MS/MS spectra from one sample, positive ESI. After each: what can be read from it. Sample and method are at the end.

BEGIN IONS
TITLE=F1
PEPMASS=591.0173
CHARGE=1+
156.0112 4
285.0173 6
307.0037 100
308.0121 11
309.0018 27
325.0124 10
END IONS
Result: Ion formula C20H18Cl2N8NaO4S2+; adduct and structure open. Class: Benzene and substituted derivatives. (p = 0.97). Elutes at 196 s.

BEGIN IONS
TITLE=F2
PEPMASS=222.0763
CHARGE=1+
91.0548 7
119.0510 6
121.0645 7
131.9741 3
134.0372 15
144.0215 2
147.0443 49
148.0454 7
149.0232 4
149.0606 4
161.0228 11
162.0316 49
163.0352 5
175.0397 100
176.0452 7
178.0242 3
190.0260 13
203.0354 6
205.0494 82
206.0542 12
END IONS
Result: Ion formula C11H12NO4+; adduct and structure open. (p = 0.99). Elutes at 203 s.
Assigned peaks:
- 205.0494: C11H9O4+ (NH3 lost)
- 190.0260: C10H6O4+•
- 175.0397: C10H7O3+ (CH5NO lost)
- 162.0316: C9H6O3+•
- 149.0606: C9H9O2+ (C2H3NO2 lost)
- 147.0443: C9H7O2+ (C2H5NO2 lost)
- 134.0372: C8H6O2+•
- 121.0645: C8H9O+
- 91.0548: C7H7+

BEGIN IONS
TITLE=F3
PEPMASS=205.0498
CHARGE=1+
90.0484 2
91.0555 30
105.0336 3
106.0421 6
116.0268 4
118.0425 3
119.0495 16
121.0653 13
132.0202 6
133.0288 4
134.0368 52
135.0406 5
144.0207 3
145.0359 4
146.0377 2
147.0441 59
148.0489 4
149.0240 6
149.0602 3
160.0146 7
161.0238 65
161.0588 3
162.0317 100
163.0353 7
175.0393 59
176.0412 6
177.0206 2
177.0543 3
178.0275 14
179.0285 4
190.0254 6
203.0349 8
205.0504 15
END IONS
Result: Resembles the [M+H-H2O]+ spectrum of 6-Formyl-2,3-dimethoxybenzoic acid (COc1ccc(C=O)c(C(=O)O)c1OC, m/z 193.0495); the precursor differs by +C. That gives C11H9O4+. Treat the relationship as a lead only. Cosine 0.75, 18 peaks. May be an in-source fragment of F2. Elutes at 203 s.
Assigned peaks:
- 205.0504: C11H9O4+ precursor
- 178.0275: C9H6O4+•
- 175.0393: C10H7O3+ (CH2O lost)
- 162.0317: C9H6O3+•
- 161.0238: C9H5O3+ (C2H4O lost)
- 149.0240: C8H5O3+ (C3H4O lost)
- 147.0441: C9H7O2+ (C2H2O2 lost)
- 134.0368: C8H6O2+•
- 133.0288: C8H5O2+ (C3H4O2 lost)
- 121.0653: C8H9O+ (C3O3 lost)
- 119.0495: C8H7O+ (C3H2O3 lost)
- 105.0336: C7H5O+
- 91.0555: C7H7+

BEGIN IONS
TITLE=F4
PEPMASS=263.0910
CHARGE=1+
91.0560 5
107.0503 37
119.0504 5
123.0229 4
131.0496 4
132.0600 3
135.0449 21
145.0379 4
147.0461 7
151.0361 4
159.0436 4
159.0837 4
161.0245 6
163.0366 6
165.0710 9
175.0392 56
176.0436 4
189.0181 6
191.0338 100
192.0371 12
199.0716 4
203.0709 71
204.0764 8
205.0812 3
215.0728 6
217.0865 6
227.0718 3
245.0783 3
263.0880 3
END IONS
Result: C14H15O5+; most likely C14H14O5 as [M+H]+. No structure assigned. (p = 0.94). Elutes at 220 s.
Ranked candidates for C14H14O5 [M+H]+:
- Khellactone, CC1(C)Oc2ccc3ccc(=O)oc3c2C(O)C1O (0.30)
- CC1(C)Oc2c(ccc3ccc(=O)oc23)C(O)C1O (0.13)
- CC1(C)Oc2cc3oc(=O)ccc3cc2C(O)C1O (0.06)
- CC1(C)Oc2ccc3c(=O)ccoc3c2C(O)C1O (0.05)
- not listed (0.46)
Assigned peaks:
- 217.0865: C13H13O3+ (CH2O2 lost)
- 203.0709: C12H11O3+ (C2H4O2 lost)
- 191.0338: C10H7O4+ (C4H8O lost)
- 175.0392: C10H7O3+ (C4H8O2 lost)
- 165.0710: C13H9+ (CH6O5 lost)
- 161.0245: C9H5O3+
- 135.0449: C8H7O2+
- 131.0496: C9H7O+
- 119.0504: C8H7O+
- 107.0503: C7H7O+

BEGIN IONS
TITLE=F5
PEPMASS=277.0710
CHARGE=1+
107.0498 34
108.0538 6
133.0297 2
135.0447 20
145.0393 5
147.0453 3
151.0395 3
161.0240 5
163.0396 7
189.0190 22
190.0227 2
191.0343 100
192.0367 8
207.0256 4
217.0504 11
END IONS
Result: Ion formula C14H13O6+; adduct and structure open. (p = 0.98). Elutes at 221 s.
Assigned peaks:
- 217.0504: C12H9O4+ (C2H4O2 lost)
- 191.0343: C10H7O4+ (C4H6O2 lost)
- 163.0396: C9H7O3+
- 161.0240: C9H5O3+
- 135.0447: C8H7O2+
- 107.0498: C7H7O+

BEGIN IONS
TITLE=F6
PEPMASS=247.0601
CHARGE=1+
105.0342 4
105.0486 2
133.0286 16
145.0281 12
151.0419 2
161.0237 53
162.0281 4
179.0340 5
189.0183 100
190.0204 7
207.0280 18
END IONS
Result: C13H11O5+; most likely C13H10O5 as [M+H]+. No structure assigned. (p = 0.87). Elutes at 251 s.
Assigned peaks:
- 179.0340: C9H7O4+ (C4H4O lost)
- 161.0237: C9H5O3+ (C4H6O2 lost)
- 145.0281: C9H5O2+
- 133.0286: C8H5O2+

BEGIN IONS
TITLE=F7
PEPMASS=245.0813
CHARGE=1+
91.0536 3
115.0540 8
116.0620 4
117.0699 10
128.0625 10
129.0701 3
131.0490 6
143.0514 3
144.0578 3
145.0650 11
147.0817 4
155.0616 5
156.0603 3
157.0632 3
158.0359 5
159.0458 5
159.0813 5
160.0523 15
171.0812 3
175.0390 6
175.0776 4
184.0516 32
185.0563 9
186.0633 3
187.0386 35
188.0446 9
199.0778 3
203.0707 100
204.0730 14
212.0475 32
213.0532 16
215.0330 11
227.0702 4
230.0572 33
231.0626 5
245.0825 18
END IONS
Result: C14H13O4+; most likely C14H12O4 as [M+H]+. No structure assigned. (p = 0.96). Elutes at 267 s.
Ranked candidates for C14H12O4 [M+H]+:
- 7-methoxy-8-[(E)-3-oxobut-1-enyl]chromen-2-one, COc1ccc2ccc(=O)oc2c1C=CC(C)=O (0.12)
- Suberenone, COc1cc2oc(=O)ccc2cc1C=CC(C)=O (0.07)
- not listed (0.81)
Assigned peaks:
- 245.0825: C14H13O4+ precursor
- 230.0572: C13H10O4+•
- 227.0702: C14H11O3+ (H2O lost)
- 212.0475: C13H8O3+•
- 203.0707: C12H11O3+ (C2H2O lost)
- 187.0386: C11H7O3+ (C3H6O lost)
- 184.0516: C12H8O2+•
- 175.0390: C10H7O3+ (C4H6O lost)
- 160.0523: C10H8O2+•
- 159.0813: C11H11O+ (C3H2O3 lost)
- 159.0458: C10H7O2+ (C4H6O2 lost)
- 145.0650: C10H9O+
- 131.0490: C9H7O+
- 128.0625: C10H8+•
- 117.0699: C9H9+
- 115.0540: C9H7+

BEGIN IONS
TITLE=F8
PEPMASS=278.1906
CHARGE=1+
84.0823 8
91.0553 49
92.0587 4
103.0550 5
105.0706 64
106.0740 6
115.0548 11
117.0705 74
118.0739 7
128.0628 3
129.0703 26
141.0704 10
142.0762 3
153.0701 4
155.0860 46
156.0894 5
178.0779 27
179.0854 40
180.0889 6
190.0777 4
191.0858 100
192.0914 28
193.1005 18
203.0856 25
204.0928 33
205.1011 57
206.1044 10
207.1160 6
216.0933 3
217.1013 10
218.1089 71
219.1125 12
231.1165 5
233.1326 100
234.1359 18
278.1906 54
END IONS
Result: Ion formula C20H24N+; adduct and structure open. Class: Dibenzocycloheptenes. (p = 1.00). Elutes at 279 s.
Assigned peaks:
- 278.1906: C20H24N+ precursor
- 233.1326: C18H17+ (C2H7N lost)
- 218.1089: C17H14+•
- 205.1011: C16H13+ (C4H11N lost)
- 191.0858: C15H11+ (C5H13N lost)
- 179.0854: C14H11+ (C6H13N lost)
- 178.0779: C14H10+•
- 155.0860: C12H11+
- 141.0704: C11H9+
- 129.0703: C10H9+
- 117.0705: C9H9+
- 115.0548: C9H7+
- 105.0706: C8H9+
- 103.0550: C8H7+
- 91.0553: C7H7+

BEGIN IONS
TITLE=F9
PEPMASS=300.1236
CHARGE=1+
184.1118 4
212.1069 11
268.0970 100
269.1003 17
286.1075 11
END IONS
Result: C17H18NO4+; most likely C17H17NO4 as [M+H]+. No structure assigned. Class: Coumarins and derivatives. (p = 1.00). Elutes at 314 s.
Ranked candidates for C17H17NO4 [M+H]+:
- COC(=O)c1cc2cc3c4c(c2oc1=O)CCCN4CCC3 (in silico) (0.20)
- not listed (0.80)
Assigned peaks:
- 286.1075: C16H16NO4+ (CH2 lost)
- 268.0970: C16H14NO3+ (CH4O lost)
- 212.1069: C14H14NO+ (C3H4O3 lost)
- 184.1118: C13H14N+

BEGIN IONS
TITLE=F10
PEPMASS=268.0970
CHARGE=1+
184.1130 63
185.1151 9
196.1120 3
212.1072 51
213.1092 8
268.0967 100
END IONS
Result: Ion formula C16H14NO3+; adduct and structure open. Class: Coumarins and derivatives. (p = 0.99). Elutes at 314 s.
Ranked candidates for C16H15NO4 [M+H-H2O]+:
- Coumarin 343, O=C(O)c1cc2cc3c4c(c2oc1=O)CCCN4CCC3 (0.30)
- not listed (0.70)
Assigned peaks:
- 268.0967: C16H14NO3+ precursor
- 212.1072: C14H14NO+ (C2O2 lost)
- 196.1120: C14H14N+ (C2O3 lost)
- 184.1130: C13H14N+ (C3O3 lost)

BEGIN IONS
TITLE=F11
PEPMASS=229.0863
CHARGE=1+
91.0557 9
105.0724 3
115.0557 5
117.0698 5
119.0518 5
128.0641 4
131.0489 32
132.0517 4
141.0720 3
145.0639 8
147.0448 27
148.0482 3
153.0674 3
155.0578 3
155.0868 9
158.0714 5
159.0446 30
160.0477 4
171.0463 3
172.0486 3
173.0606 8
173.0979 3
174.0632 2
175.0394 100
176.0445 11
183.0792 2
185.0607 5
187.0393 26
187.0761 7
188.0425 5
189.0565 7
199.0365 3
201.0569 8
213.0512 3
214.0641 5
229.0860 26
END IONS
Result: C14H13O3+; most likely C14H12O3 as [M+H]+. No structure assigned. (p = 0.95). Elutes at 333 s.
Ranked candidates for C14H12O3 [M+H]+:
- Seselin, CC1(C)C=Cc2c(ccc3ccc(=O)oc23)O1 (0.19)
- Xanthyletin, CC1(C)C=Cc2cc3ccc(=O)oc3cc2O1 (0.11)
- not listed (0.70)
Assigned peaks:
- 229.0860: C14H13O3+ precursor
- 201.0569: C12H9O3+ (C2H4 lost)
- 189.0565: C11H9O3+ (C3H4 lost)
- 187.0761: C12H11O2+ (C2H2O lost)
- 187.0393: C11H7O3+ (C3H6 lost)
- 185.0607: C12H9O2+ (C2H4O lost)
- 175.0394: C10H7O3+ (C4H6 lost)
- 173.0606: C11H9O2+ (C3H4O lost)
- 159.0446: C10H7O2+ (C4H6O lost)
- 155.0868: C12H11+ (C2H2O3 lost)
- 147.0448: C9H7O2+ (C5H6O lost)
- 131.0489: C9H7O+ (C5H6O2 lost)
- 117.0698: C9H9+
- 115.0557: C9H7+
- 91.0557: C7H7+

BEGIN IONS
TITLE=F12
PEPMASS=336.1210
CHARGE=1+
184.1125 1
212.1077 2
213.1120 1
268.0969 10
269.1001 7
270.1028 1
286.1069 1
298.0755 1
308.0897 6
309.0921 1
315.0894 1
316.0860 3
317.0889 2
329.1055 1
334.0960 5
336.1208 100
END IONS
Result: [M+Na]+ of C18H19NO4: Coumarin 314, CCOC(=O)c1cc2cc3c4c(c2oc1=O)CCCN4CCC3. Class: Coumarins and derivatives. (p = 0.93). Elutes at 339 s.
Ranked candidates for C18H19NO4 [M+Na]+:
- Coumarin 314, CCOC(=O)c1cc2cc3c4c(c2oc1=O)CCCN4CCC3 (0.93)
- not listed (0.07)
Assigned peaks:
- 336.1208: C18H19NNaO4+ precursor
- 308.0897: C16H15NNaO4+ (C2H4 lost)
- 212.1077: C14H14NO+
- 184.1125: C13H14N+

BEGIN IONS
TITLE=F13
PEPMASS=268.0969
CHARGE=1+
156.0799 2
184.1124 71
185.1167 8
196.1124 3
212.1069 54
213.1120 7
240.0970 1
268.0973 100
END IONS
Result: Ion formula C16H14NO3+; adduct and structure open. (p = 0.99). Elutes at 341 s.
Assigned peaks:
- 268.0973: C16H14NO3+ precursor
- 212.1069: C14H14NO+ (C2O2 lost)
- 184.1124: C13H14N+ (C3O3 lost)

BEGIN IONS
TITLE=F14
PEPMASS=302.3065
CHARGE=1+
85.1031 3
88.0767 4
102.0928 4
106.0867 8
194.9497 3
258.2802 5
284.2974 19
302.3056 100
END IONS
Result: Ion formula C18H40NO2+; adduct and structure open. (p = 1.00). Elutes at 359 s.
Assigned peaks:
- 302.3056: C18H40NO2+ precursor
- 284.2974: C18H38NO+ (H2O lost)
- 258.2802: C16H36NO+ (C2H4O lost)

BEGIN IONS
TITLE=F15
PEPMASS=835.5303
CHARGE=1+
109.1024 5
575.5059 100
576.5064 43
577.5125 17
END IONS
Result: C43H80O13P+; most likely C43H79O13P as [M+H]+. No structure assigned. (p = 0.94). Elutes at 464 s.
Assigned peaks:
- 575.5059: C37H67O4+
- 109.1024: C8H13+

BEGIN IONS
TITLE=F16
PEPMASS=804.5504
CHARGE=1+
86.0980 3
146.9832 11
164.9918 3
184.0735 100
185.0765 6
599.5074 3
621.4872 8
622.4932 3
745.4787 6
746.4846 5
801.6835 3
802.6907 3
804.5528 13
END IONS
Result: Ion formula C44H80NNaO8P+; adduct and structure open. (p = 0.98). Elutes at 550 s.
Assigned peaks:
- 804.5528: C44H80NNaO8P+ precursor
- 745.4787: C41H71NaO8P+ (C3H9N lost)
- 146.9832: C2H5NaO4P+

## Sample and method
Mass spectrometer: maXis
Preparation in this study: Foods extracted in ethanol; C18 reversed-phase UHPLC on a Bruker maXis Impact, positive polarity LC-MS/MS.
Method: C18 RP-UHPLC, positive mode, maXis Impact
Run type: standard
Material: standard mix
Title: FOOD Project - Plate 1
MassIVE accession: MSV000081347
